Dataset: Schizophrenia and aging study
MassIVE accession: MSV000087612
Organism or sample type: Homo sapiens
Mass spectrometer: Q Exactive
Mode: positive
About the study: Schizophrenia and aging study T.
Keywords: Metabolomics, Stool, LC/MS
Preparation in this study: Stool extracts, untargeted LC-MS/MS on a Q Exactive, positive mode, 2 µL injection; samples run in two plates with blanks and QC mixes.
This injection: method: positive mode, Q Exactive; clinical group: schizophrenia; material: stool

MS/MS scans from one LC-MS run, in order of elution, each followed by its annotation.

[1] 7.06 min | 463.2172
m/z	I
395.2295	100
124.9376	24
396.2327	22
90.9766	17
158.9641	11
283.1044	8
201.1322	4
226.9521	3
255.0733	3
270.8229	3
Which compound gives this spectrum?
No confident match or formula.

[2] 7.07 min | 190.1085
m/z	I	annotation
149.0822	100	C7H9N4+ (C2H3N lost)
108.9043	85
149.9307	52
190.1087	36	C9H12N5+ precursor
148.0868	31	C8H10N3+ (CH2N2 lost)
107.0604	23	C6H7N2+ (C3H5N3 lost)
132.9874	21
150.0902	17	C7H10N4+•
173.0823	17	C9H9N4+ (NH3 lost)
108.0557	16	C5H6N3+ (C4H6N2 lost)
67.0293	15	C3H3N2+ (C6H9N3 lost)
109.0762	15	C6H9N2+ (C3H3N3 lost)
81.0449	14	C4H5N2+ (C5H7N3 lost)
124.0873	14	C6H10N3+ (C3H2N2 lost)
110.0714	13	C5H8N3+ (C4H4N2 lost)
141.0534	13
167.9415	11
122.0715	10	C6H8N3+ (C3H4N2 lost)
151.0979	10	C7H11N4+ (C2HN lost)
80.0496	10	C5H6N+ (C4H6N4 lost)
150.1029	9	C8H12N3+ (CN2 lost)
136.0872	8	C7H10N3+ (C2H2N2 lost)
134.0715	8	C7H8N3+ (C2H4N2 lost)
68.0498	8	C4H6N+ (C5H6N4 lost)
150.0774	7	C6H8N5+ (C3H4 lost)
163.0977	7	C8H11N4+ (HCN lost)
102.1383	7
167.0061	7
83.0606	6	C4H7N2+ (C5H5N3 lost)
147.0666	6	C7H7N4+ (C2H5N lost)
106.9049	6
64.0437	6
182.0706	5
64.9696	5
133.0646	5
What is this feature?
The ion is C9H12N5+. (p = 0.96)

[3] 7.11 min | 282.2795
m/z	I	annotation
282.2789	100	C18H36NO+ precursor
240.2682	28	C16H34N+ (C2H2O lost)
69.0700	27	C5H9+
97.1012	24	C7H13+ (C11H23NO lost)
83.0855	21	C6H11+ (C12H25NO lost)
71.0857	17	C5H11+
60.0447	14	C2H6NO+
57.0703	12	C4H9+
184.8890	11
90.9766	10
89.0597	10
85.1013	10	C6H13+ (C12H23NO lost)
111.1170	10	C8H15+ (C10H21NO lost)
107.0855	9	C8H11+ (C10H25NO lost)
133.0860	8
81.0700	8	C6H9+
241.2719	8
209.0786	8
241.8833	7
239.1483	7
109.1012	7	C8H13+ (C10H23NO lost)
135.1170	7	C10H15+ (C8H21NO lost)
55.0547	6	C4H7+
142.9069	6
71.9132	6
149.1325	5	C11H17+ (C7H19NO lost)
269.7839	5
258.1102	5
120.9849	5
52.0270	5
Annotation?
The ion is C18H36NO+. (p = 1.00).
Candidates, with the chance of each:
  N-[(E)-hexadec-2-enyl]acetamide, CCCCCCCCCCCCCC=CCNC(C)=O as [M+H]+ (25%)
  N-[(2S,3R)-3-hydroxyhexadecan-2-yl]acetamide, CCCCCCCCCCCCCC(O)C(C)NC(C)=O as [M+H-H2O]+ (8%)
  other (67%)
